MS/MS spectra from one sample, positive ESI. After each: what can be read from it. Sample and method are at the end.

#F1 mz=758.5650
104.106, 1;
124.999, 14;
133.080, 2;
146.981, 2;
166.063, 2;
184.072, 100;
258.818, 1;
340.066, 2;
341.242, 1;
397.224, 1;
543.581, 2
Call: [M+H]+ of PC 34:2, C42H80NO8P (rule-based lipid annotation). Retention 13.2 min. Energy setting: 58.
Peaks: 184.072 C5H15NO4P+; 124.999 C2H6O4P+

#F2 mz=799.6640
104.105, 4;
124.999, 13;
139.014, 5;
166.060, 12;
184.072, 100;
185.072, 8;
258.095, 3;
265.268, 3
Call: [M+H]+ of SM 41:2;O2, C46H91N2O6P (rule-based lipid annotation). Retention 12.6 min. Energy setting: 62.
Peaks: 184.072 C5H15NO4P+; 139.014 C3H8O4P+; 124.999 C2H6O4P+

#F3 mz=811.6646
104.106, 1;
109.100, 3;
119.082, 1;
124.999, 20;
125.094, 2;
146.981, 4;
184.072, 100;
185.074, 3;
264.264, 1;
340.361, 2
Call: C47H92N2O6P+; most likely C47H91N2O6P as [M+H]+. No structure assigned. Class: Sphingolipids. Retention 12.7 min. Energy setting: 62.
Peaks: 184.072 C5H15NO4P+; 124.999 C2H6O4P+

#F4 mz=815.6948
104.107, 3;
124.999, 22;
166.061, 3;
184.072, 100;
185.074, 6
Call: Level 3: SM 42:1;O2 | C47H95N2O6P | [M+H]+. Retention 13.5 min. Energy setting: 63.
Peaks: 184.072 C5H15NO4P+; 124.999 C2H6O4P+

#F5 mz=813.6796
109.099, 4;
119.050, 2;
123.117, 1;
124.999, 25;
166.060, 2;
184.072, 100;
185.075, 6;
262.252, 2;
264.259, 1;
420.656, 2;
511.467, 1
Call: Lipid: SM 42:2;O2 (C47H93N2O6P, [M+H]+). Retention 13.7 min. Energy setting: 63.
Peaks: 184.072 C5H15NO4P+; 124.999 C2H6O4P+

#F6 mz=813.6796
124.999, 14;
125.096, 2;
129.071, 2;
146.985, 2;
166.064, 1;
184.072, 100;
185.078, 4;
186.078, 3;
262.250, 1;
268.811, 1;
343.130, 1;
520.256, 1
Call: [M+H]+ of SM 42:2;O2, C47H93N2O6P (rule-based lipid annotation). Retention 13.5 min. Energy setting: 63.
Peaks: 184.072 C5H15NO4P+; 124.999 C2H6O4P+

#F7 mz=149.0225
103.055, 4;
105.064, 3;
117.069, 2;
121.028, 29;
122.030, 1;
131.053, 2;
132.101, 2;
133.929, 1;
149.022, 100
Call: The ion is C8H5O3+. Retention 13.5 min. Energy setting: 9.
Peaks: 149.022 C8H5O3+ precursor; 121.028 C7H5O2+ loss of CO

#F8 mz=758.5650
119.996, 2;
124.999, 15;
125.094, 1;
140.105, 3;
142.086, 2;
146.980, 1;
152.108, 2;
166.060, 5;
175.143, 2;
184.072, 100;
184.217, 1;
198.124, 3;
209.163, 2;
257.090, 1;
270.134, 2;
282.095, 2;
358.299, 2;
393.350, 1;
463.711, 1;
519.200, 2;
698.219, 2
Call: [M+H]+ of PC 34:2, C42H80NO8P (rule-based lipid annotation). Only the total of carbons and double bonds is known. Retention 13.7 min. Energy setting: 58.
Peaks: 184.072 C5H15NO4P+; 124.999 C2H6O4P+

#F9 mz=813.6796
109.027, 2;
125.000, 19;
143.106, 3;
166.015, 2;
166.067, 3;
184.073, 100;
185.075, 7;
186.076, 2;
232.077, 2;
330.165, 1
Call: Fragments are those of a sphingomyelin. Mass fits SM 42:2;O2, C47H93N2O6P, as [M+H]+. Retention 13.1 min. Energy setting: 63.
Peaks: 184.073 C5H15NO4P+; 125.000 C2H6O4P+

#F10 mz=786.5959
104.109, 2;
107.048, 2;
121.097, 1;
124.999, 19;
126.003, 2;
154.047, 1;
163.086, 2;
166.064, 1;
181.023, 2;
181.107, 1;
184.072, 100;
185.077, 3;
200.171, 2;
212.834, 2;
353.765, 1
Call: PC 36:2, C44H84NO8P, [M+H]+; phosphatidylcholine by its class-specific fragments. Only the total of carbons and double bonds is known. Retention 13.6 min. Energy setting: 60.
Peaks: 184.072 C5H15NO4P+; 124.999 C2H6O4P+

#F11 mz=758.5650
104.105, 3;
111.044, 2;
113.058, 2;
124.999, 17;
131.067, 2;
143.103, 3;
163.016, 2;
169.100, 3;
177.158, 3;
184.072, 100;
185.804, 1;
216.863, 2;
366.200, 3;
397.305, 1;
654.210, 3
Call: PC 34:2, C42H80NO8P, [M+H]+; phosphatidylcholine by its class-specific fragments. Retention 13.4 min. Energy setting: 58.
Peaks: 184.072 C5H15NO4P+; 124.999 C2H6O4P+

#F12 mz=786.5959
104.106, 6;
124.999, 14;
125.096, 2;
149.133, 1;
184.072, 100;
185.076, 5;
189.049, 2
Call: [M+H]+ of PC 36:2, C44H84NO8P (rule-based lipid annotation). Retention 13.4 min. Energy setting: 60.
Peaks: 184.072 C5H15NO4P+; 124.999 C2H6O4P+; 104.106 C5H14NO+

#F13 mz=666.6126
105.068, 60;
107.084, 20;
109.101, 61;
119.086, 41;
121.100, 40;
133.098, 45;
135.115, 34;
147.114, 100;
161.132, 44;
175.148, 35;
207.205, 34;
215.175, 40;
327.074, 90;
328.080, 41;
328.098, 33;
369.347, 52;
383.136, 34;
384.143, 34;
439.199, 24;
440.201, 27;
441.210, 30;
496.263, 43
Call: cholesteryl ester; CE 18:2; C45H76O2; [M+NH4]+. Double-bond position and branching are not determined. Retention 12.6 min. Energy setting: 51.
Peaks: 175.148 C13H19+; 161.132 C12H17+; 135.115 C10H15+; 121.100 C9H13+; 119.086 C9H11+; 109.101 C8H13+

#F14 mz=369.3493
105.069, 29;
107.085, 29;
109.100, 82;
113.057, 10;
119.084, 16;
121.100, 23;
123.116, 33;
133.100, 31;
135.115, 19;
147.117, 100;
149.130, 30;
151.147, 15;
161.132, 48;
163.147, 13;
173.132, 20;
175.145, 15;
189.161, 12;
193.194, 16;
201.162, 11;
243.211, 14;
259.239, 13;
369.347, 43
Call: The ion is C27H45+. Retention 13.2 min. Energy setting: 27.
Peaks: 369.347 C27H45+ precursor; 259.239 C19H31+; 201.162 C15H21+; 193.194 C14H25+; 173.132 C13H17+; 163.147 C12H19+; 161.132 C12H17+; 151.147 C11H19+; 147.117 C11H15+; 133.100 C10H13+; 123.116 C9H15+; 121.100 C9H13+; 119.084 C9H11+; 109.100 C8H13+; 107.085 C8H11+; 105.069 C8H9+

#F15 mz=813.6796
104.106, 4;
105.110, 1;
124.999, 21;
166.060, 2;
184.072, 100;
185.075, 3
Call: SM 42:2;O2, C47H93N2O6P, [M+H]+; sphingomyelin by its class-specific fragments. Retention 12.9 min. Energy setting: 63.
Peaks: 184.072 C5H15NO4P+; 124.999 C2H6O4P+

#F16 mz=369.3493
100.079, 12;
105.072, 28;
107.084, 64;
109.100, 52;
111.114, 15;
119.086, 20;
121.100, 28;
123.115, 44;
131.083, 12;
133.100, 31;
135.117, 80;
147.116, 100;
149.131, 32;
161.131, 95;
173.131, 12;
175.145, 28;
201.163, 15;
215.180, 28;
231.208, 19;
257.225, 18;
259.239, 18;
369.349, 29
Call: The ion is C27H45+. Class: Steroids and steroid derivatives. Retention 12.8 min. Energy setting: 27.
Peaks: 369.349 C27H45+ precursor; 259.239 C19H31+; 257.225 C19H29+; 201.163 C15H21+; 173.131 C13H17+; 161.131 C12H17+; 149.131 C11H17+; 147.116 C11H15+; 135.117 C10H15+; 133.100 C10H13+; 121.100 C9H13+; 109.100 C8H13+; 107.084 C8H11+

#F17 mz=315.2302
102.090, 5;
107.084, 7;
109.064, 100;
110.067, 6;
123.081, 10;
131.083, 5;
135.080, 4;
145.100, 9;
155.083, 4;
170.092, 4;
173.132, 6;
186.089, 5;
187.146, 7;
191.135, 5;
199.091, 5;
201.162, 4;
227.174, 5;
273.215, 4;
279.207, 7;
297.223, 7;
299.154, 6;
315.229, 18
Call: The ion is C21H31O2+. Class: Steroids and steroid derivatives. Retention 13.6 min. Energy setting: 23.
Peaks: 315.229 C21H31O2+ precursor; 187.146 C14H19+; 173.132 C13H17+; 145.100 C11H13+; 123.081 C8H11O+; 109.064 C7H9O+

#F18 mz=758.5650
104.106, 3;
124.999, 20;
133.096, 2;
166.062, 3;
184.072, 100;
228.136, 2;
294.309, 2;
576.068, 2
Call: phosphatidylcholine; PC 34:2; C42H80NO8P; [M+H]+. Retention 12.9 min. Energy setting: 58.
Peaks: 184.072 C5H15NO4P+; 124.999 C2H6O4P+

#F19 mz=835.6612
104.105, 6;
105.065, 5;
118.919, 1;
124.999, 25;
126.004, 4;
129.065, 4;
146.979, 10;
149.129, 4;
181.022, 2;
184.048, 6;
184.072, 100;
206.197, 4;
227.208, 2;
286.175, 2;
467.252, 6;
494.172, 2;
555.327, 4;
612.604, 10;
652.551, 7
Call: The ion is C47H93N2NaO6P+. This ion alone may not settle the call. Retention 13.0 min. Energy setting: 64.
Peaks: 467.252 C23H41NaO6P+; 129.065 C5H9N2O2+; 105.065 C3H9N2O2+

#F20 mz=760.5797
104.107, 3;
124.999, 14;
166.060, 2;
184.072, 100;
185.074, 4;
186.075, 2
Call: Lipid: PC 34:1 (C42H82NO8P, [M+H]+). Retention 12.8 min. Energy setting: 58.
Peaks: 184.072 C5H15NO4P+; 124.999 C2H6O4P+

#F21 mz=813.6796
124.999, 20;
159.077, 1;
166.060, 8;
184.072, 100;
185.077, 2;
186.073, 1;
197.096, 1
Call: Fragments are those of a sphingomyelin. Mass fits SM 42:2;O2, C47H93N2O6P, as [M+H]+. Retention 13.3 min. Energy setting: 63.
Peaks: 184.072 C5H15NO4P+; 124.999 C2H6O4P+

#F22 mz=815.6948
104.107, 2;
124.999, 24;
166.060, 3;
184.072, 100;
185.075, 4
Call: SM 42:1;O2, C47H95N2O6P, [M+H]+; sphingomyelin by its class-specific fragments. Sum composition; the individual chains are not resolved. Retention 13.2 min. Energy setting: 63.
Peaks: 184.072 C5H15NO4P+; 124.999 C2H6O4P+

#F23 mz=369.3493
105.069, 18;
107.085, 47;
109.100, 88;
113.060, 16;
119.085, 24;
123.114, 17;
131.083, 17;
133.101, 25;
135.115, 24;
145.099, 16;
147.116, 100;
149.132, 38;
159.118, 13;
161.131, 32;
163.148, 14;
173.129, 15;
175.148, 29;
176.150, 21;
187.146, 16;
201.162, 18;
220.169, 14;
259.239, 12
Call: The ion is C27H45+. Class: Steroids and steroid derivatives. Retention 13.4 min. Energy setting: 27.
Peaks: 201.162 C15H21+; 187.146 C14H19+; 175.148 C13H19+; 163.148 C12H19+; 161.131 C12H17+; 149.132 C11H17+; 147.116 C11H15+; 135.115 C10H15+; 133.101 C10H13+; 119.085 C9H11+; 109.100 C8H13+; 107.085 C8H11+; 105.069 C8H9+

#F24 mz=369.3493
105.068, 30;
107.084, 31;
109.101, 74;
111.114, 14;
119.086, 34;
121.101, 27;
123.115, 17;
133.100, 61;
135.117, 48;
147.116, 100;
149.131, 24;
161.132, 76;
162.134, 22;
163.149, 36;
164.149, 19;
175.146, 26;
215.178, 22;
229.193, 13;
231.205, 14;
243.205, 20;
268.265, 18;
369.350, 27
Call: The ion is C27H45+. May be an in-source fragment. Retention 12.7 min. Energy setting: 27.
Peaks: 369.350 C27H45+ precursor; 229.193 C17H25+; 215.178 C16H23+; 175.146 C13H19+; 161.132 C12H17+; 149.131 C11H17+; 147.116 C11H15+; 135.117 C10H15+; 133.100 C10H13+; 119.086 C9H11+; 109.101 C8H13+; 107.084 C8H11+; 105.068 C8H9+

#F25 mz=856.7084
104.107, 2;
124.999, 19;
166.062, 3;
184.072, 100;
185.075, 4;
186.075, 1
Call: Level 3: PC O-42:2 | C50H98NO7P | [M+H]+. Only the total of carbons and double bonds is known. Retention 12.6 min. Energy setting: 66.
Peaks: 184.072 C5H15NO4P+; 124.999 C2H6O4P+

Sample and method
Organism or sample type: Homo sapiens
Instrument: Agilent 6550 QTOF
Sample metadata: material: follicular fluid; method: RPLC positive mode; sample source: Follicular fluid; fertility status: Control
Title: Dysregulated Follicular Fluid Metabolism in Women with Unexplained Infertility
